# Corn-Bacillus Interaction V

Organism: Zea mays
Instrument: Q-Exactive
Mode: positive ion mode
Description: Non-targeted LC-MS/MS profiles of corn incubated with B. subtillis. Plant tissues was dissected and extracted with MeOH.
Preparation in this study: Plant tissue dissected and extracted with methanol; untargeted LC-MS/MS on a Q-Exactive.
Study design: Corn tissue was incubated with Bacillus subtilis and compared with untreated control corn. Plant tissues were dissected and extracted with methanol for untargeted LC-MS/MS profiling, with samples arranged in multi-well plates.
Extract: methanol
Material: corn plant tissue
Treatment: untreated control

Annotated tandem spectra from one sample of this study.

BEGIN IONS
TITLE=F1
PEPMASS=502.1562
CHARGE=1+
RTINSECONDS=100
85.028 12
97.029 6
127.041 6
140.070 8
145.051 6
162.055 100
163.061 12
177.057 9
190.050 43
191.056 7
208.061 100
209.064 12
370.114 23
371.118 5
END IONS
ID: Ion C21H28NO13+, likely [M+H]+ of C21H27NO13; structure open. Likely class: Indoles and derivatives. Estimated probability 0.99.
Fragment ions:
370.114 = C16H20NO9+
208.061 = C10H10NO4+
190.050 = C10H8NO3+
162.055 = C9H8NO2+
140.070 = C7H10NO2+
97.029 = C5H5O2+
85.028 = C4H5O2+

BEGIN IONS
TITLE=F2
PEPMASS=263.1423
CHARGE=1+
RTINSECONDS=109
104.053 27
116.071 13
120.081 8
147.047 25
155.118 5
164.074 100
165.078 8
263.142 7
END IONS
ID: Ion C11H23N2O3S+, likely [M+H]+ of C11H22N2O3S; structure open. Likely class: Carboxylic acids and derivatives. Estimated probability 0.99.
Possible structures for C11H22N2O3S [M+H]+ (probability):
COC(=O)C(CCSC)NC(=O)C(N)C(C)C (in silico) 0.19
something else 0.81
Fragment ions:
263.142 = C11H23N2O3S+ (precursor)
164.074 = C6H14NO2S+
155.118 = C8H15N2O+
147.047 = C6H11O2S+
120.081 = C8H10N+
116.071 = C5H10NO2+
104.053 = C4H10NS+

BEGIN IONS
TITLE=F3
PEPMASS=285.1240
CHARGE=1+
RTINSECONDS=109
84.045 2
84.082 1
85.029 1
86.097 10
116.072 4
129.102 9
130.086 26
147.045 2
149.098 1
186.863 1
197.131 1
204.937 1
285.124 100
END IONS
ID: Ion C11H22N2NaO3S+, likely [M+Na]+ of C11H22N2O3S; structure open. Likely class: Carboxylic acids and derivatives. This ion alone may not settle the call. Estimated probability 0.93.
Fragment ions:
285.124 = C11H22N2NaO3S+ (precursor)
130.086 = C6H12NO2+
129.102 = C6H13N2O+
86.097 = C5H12N+
85.029 = C4H5O2+
84.082 = C5H10N+
84.045 = C4H6NO+

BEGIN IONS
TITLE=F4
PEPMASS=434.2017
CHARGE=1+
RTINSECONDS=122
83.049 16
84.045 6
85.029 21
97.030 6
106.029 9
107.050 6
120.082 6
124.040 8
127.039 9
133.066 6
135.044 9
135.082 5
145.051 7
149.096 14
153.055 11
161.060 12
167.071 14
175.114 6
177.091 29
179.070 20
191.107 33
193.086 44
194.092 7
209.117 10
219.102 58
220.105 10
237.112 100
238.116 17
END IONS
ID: Ion C19H32NO10+, likely [M+NH4]+ of C19H28O10; structure open. Estimated probability 0.97.
Fragment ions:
237.112 = C13H17O4+
219.102 = C13H15O3+
209.117 = C12H17O3+
193.086 = C11H13O3+
191.107 = C12H15O2+
179.070 = C10H11O3+
177.091 = C11H13O2+
167.071 = C9H11O3+
161.060 = C10H9O2+
153.055 = C8H9O3+
149.096 = C10H13O+
135.044 = C8H7O2+
127.039 = C6H7O3+
107.050 = C7H7O+
85.029 = C4H5O2+
83.049 = C5H7O+

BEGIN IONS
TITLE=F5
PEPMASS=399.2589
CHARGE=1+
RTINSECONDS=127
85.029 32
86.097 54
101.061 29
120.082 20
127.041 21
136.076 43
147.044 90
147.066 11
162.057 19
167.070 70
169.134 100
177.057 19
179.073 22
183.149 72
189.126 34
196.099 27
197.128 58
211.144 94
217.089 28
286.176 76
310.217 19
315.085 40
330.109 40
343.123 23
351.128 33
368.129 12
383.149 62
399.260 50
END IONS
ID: Ion C19H35N4O5+, likely [M+H]+ of C19H34N4O5; structure open. Likely class: Polypeptides. Estimated probability 0.97.
Possible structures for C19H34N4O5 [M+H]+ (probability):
CCC(C)C(N)C(=O)N1CCCC1C(=O)NC(C(=O)NC(C)C(=O)O)C(C)C (in silico) 0.07
CC(C)CC(N)C(=O)N1CCCC1C(=O)NC(C(=O)NC(C)C(=O)O)C(C)C (in silico) 0.06
something else 0.87
Fragment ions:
399.260 = C19H35N4O5+ (precursor)
310.217 = C19H26N4+•
286.176 = C13H24N3O4+
217.089 = C16H11N+•
211.144 = C11H19N2O2+
197.128 = C10H17N2O2+
196.099 = C13H12N2+•
189.126 = C11H15N3+•
183.149 = C10H19N2O+
179.073 = C13H9N+•
177.057 = C13H7N+•
169.134 = C9H17N2O+
167.070 = C9H11O3+
147.066 = C7H7N4+
147.044 = C9H7O2+
136.076 = C8H10NO+
120.082 = C8H10N+
86.097 = C5H12N+
85.029 = C4H5O2+

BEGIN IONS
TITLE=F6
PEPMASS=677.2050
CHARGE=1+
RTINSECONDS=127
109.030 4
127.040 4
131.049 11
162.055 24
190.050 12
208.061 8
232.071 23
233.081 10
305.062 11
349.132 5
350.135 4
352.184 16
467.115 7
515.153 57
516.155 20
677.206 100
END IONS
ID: Ion C30H38NaO16+, likely [M+Na]+ of C30H38O16; structure open. Likely class: Organooxygen compounds. This ion alone may not settle the call. Estimated probability 0.92.
Fragment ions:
677.206 = C30H38NaO16+ (precursor)
515.153 = C24H28NaO11+
467.115 = C19H24NaO12+
305.062 = C13H14NaO7+
233.081 = C13H13O4+
232.071 = C11H13NaO4+•
131.049 = C9H7O+

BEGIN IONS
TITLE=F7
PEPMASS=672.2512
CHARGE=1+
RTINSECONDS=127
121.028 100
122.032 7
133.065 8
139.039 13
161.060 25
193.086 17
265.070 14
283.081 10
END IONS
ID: Ion C30H42NO16+, likely [M+NH4]+ of C30H38O16; structure open. Likely class: Organooxygen compounds. Estimated probability 0.99.
Fragment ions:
283.081 = C13H15O7+
265.070 = C13H13O6+
193.086 = C11H13O3+
161.060 = C10H9O2+
139.039 = C7H7O3+
133.065 = C9H9O+
121.028 = C7H5O2+

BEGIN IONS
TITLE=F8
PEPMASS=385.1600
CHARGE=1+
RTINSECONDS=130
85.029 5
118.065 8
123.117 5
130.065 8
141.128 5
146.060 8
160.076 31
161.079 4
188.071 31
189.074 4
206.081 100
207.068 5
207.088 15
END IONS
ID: Ion C17H25N2O8+, likely [M+NH4]+ of C17H21NO8; structure open. Likely class: Indoles and derivatives. Estimated probability 0.98.
Possible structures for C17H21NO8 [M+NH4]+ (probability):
O=C(O)C(Cc1c[nH]c2ccccc12)OC1OC(CO)C(O)C(O)C1O (in silico) 0.12
something else 0.88
Fragment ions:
206.081 = C11H12NO3+
188.071 = C11H10NO2+
160.076 = C10H10NO+
146.060 = C9H8NO+
141.128 = C9H17O+
130.065 = C9H8N+
123.117 = C9H15+
118.065 = C8H8N+
85.029 = C4H5O2+

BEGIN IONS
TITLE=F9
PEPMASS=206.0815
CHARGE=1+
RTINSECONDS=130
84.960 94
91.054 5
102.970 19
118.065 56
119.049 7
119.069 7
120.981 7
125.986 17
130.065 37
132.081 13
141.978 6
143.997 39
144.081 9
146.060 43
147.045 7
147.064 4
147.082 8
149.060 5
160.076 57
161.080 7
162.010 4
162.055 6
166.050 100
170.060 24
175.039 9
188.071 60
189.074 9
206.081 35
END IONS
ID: Ion formula C11H12NO3+; adduct and structure open. Likely class: Indoles and derivatives. Estimated probability 1.00. Possibly an in-source product of F8.
Fragment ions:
206.081 = C11H12NO3+ (precursor)
188.071 = C11H10NO2+
175.039 = C10H7O3+
170.060 = C11H8NO+
166.050 = C8H8NO3+
162.055 = C9H8NO2+
160.076 = C10H10NO+
149.060 = C9H9O2+
147.045 = C9H7O2+
146.060 = C9H8NO+
144.081 = C10H10N+
132.081 = C9H10N+
130.065 = C9H8N+
119.049 = C8H7O+
118.065 = C8H8N+
91.054 = C7H7+

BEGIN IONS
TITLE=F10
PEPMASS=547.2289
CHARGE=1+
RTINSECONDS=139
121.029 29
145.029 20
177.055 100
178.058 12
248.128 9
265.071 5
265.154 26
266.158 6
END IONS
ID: Ion formula C27H35N2O10+; adduct and structure open. Estimated probability 0.98.
Fragment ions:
265.154 = C14H21N2O3+
265.071 = C13H13O6+
248.128 = C14H18NO3+
177.055 = C10H9O3+
145.029 = C9H5O2+
121.029 = C7H5O2+

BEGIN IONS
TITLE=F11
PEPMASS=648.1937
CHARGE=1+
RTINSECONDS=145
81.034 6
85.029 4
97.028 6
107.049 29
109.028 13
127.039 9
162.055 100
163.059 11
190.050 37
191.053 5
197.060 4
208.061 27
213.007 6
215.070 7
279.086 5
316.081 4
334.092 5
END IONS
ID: Ion formula C30H34NO15+; adduct and structure open. Estimated probability 0.94.
Fragment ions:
334.092 = C16H16NO7+
316.081 = C16H14NO6+
279.086 = C14H15O6+
215.070 = C13H11O3+
208.061 = C10H10NO4+
197.060 = C13H9O2+
190.050 = C10H8NO3+
162.055 = C9H8NO2+
127.039 = C6H7O3+
109.028 = C6H5O2+
107.049 = C7H7O+
97.028 = C5H5O2+
85.029 = C4H5O2+
81.034 = C5H5O+

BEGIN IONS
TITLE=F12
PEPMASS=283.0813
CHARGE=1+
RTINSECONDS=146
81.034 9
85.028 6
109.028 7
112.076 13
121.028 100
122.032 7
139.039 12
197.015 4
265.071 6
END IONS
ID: Ion formula C13H15O7+; adduct and structure open. Estimated probability 1.00.
Fragment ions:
265.071 = C13H13O6+
139.039 = C7H7O3+
121.028 = C7H5O2+
109.028 = C6H5O2+
85.028 = C4H5O2+
81.034 = C5H5O+

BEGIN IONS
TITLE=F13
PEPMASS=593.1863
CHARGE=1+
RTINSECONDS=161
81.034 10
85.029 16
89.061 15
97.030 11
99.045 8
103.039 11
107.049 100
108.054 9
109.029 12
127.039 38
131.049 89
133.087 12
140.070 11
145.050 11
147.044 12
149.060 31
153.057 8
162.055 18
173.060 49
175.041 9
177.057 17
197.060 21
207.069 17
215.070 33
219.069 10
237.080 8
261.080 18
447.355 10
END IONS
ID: Ion C28H33O14+, likely [M+H]+ of C28H32O14; structure open. Estimated probability 0.92.
Fragment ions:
261.080 = C7H17O10+
215.070 = C13H11O3+
197.060 = C13H9O2+
173.060 = C11H9O2+
149.060 = C9H9O2+
147.044 = C9H7O2+
145.050 = C6H9O4+
133.087 = C6H13O3+
131.049 = C9H7O+
127.039 = C6H7O3+
109.029 = C6H5O2+
107.049 = C7H7O+
103.039 = C4H7O3+
89.061 = C4H9O2+
85.029 = C4H5O2+
81.034 = C5H5O+

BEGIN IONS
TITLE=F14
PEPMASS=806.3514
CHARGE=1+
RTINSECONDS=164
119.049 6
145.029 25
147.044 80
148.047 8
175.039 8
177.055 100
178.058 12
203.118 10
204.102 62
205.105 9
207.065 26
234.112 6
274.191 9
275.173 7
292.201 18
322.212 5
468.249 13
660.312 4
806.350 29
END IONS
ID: Ion C42H52N3O13+, likely [M+H]+ of C42H51N3O13; structure open. Estimated probability 0.90.
Fragment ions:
806.350 = C42H52N3O13+ (precursor)
660.312 = C33H46N3O11+
468.249 = C26H34N3O5+
322.212 = C17H28N3O3+
292.201 = C16H26N3O2+
274.191 = C16H24N3O+
234.112 = C13H16NO3+
207.065 = C11H11O4+
204.102 = C12H14NO2+
203.118 = C12H15N2O+
177.055 = C10H9O3+
175.039 = C10H7O3+
147.044 = C9H7O2+
145.029 = C9H5O2+
119.049 = C8H7O+

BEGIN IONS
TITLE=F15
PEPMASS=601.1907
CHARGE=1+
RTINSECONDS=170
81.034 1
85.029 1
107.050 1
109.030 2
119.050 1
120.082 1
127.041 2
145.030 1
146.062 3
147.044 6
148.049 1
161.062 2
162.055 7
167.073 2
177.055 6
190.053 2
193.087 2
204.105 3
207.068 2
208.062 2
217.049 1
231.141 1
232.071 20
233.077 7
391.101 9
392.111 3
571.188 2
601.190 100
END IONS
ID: Ion C28H34NaO13+, likely [M+Na]+ of C28H34O13; structure open. Estimated probability 0.92.
Possible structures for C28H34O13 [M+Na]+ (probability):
COc1cc(C=CC(=O)OCC2OC(Oc3c(OC)cc(C=CCO)cc3OC)C(O)C(O)C2O)cc(OC)c1O (in silico) 0.21
something else 0.79
Fragment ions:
601.190 = C28H34NaO13+ (precursor)
392.111 = C19H20O9+•
232.071 = C11H13NaO4+•
217.049 = C12H9O4+
193.087 = C11H13O3+
177.055 = C10H9O3+
147.044 = C9H7O2+
107.050 = C7H7O+
85.029 = C4H5O2+
81.034 = C5H5O+

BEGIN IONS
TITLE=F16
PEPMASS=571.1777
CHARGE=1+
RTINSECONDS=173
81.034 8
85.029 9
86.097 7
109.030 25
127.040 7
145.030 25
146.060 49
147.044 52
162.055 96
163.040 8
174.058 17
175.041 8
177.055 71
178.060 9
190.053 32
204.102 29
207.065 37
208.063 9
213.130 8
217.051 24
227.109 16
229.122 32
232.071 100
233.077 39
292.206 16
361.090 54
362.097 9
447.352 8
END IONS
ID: Ion C27H32NaO12+, likely [M+Na]+ of C27H32O12; structure open. Estimated probability 0.92.
Possible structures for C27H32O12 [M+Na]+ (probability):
COc1cc(C=CC(=O)OCC2OC(Oc3c(OC)cc(C=CCO)cc3OC)C(O)C(O)C2O)ccc1O (in silico) 0.18
something else 0.82
Fragment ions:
233.077 = C11H14NaO4+
232.071 = C11H13NaO4+•
229.122 = C15H17O2+
217.051 = C12H9O4+
207.065 = C11H11O4+
177.055 = C10H9O3+
147.044 = C9H7O2+
127.040 = C6H7O3+
85.029 = C4H5O2+
81.034 = C5H5O+

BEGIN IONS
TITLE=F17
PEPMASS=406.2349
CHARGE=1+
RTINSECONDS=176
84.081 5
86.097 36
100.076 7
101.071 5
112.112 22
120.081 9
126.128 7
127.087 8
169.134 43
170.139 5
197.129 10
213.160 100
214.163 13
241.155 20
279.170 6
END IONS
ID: Ion C21H32N3O5+, likely [M+H]+ of C21H31N3O5; structure open. Estimated probability 0.94.
Fragment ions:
279.170 = C15H23N2O3+
241.155 = C12H21N2O3+
213.160 = C11H21N2O2+
197.129 = C10H17N2O2+
169.134 = C9H17N2O+
127.087 = C6H11N2O+
126.128 = C8H16N+
120.081 = C8H10N+
112.112 = C7H14N+
101.071 = C4H9N2O+
100.076 = C5H10NO+
86.097 = C5H12N+
84.081 = C5H10N+

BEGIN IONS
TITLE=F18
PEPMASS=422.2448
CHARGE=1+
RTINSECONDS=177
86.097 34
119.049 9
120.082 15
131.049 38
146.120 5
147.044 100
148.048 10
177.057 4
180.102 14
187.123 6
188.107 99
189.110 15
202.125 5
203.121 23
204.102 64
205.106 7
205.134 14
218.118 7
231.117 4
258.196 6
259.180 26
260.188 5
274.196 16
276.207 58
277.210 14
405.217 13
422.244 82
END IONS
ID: Ion formula C25H32N3O3+; adduct and structure open. Estimated probability 0.99.
Fragment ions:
422.244 = C25H32N3O3+ (precursor)
405.217 = C25H29N2O3+
276.207 = C16H26N3O+
259.180 = C16H23N2O+
258.196 = C16H24N3+
231.117 = C18H15+
218.118 = C13H16NO2+
205.134 = C12H17N2O+
204.102 = C12H14NO2+
188.107 = C12H14NO+
187.123 = C12H15N2+
180.102 = C10H14NO2+
147.044 = C9H7O2+
131.049 = C9H7O+
119.049 = C8H7O+
86.097 = C5H12N+

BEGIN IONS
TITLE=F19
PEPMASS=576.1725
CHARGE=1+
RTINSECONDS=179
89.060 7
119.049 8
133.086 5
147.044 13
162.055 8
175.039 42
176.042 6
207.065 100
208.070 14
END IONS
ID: Ion formula C27H30NO13+; adduct and structure open. Estimated probability 0.97.
Fragment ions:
207.065 = C11H11O4+
175.039 = C10H7O3+
162.055 = C9H8NO2+
147.044 = C9H7O2+
133.086 = C6H13O3+
119.049 = C8H7O+
89.060 = C4H9O2+

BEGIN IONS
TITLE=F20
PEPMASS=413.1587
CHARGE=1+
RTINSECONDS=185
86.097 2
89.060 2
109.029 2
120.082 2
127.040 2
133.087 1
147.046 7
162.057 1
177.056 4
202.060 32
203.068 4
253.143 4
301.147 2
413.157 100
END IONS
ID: Ion C21H26NaO7+, likely [M+Na]+ of C21H26O7; structure open. Estimated probability 0.96.
Fragment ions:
413.157 = C21H26NaO7+ (precursor)
253.143 = C14H21O4+
203.068 = C10H12NaO3+
202.060 = C10H11NaO3+•
133.087 = C6H13O3+
127.040 = C6H7O3+
109.029 = C6H5O2+
89.060 = C4H9O2+

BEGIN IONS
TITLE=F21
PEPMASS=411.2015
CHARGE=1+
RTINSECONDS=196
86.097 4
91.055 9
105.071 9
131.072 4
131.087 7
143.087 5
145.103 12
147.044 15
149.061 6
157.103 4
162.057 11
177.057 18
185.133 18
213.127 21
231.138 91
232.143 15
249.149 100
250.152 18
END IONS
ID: Ion C21H31O8+, likely [M+H]+ of C21H30O8; structure open. Estimated probability 0.93.
Fragment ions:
249.149 = C15H21O3+
231.138 = C15H19O2+
213.127 = C15H17O+
185.133 = C14H17+
149.061 = C9H9O2+
147.044 = C9H7O2+
91.055 = C7H7+

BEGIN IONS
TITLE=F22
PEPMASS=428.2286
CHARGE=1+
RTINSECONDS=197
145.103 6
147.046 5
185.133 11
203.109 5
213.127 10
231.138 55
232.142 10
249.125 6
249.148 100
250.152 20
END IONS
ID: Ion C21H34NO8+, likely [M+NH4]+ of C21H30O8; structure open. Estimated probability 0.80.
Fragment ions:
249.148 = C15H21O3+
231.138 = C15H19O2+
213.127 = C15H17O+
185.133 = C14H17+
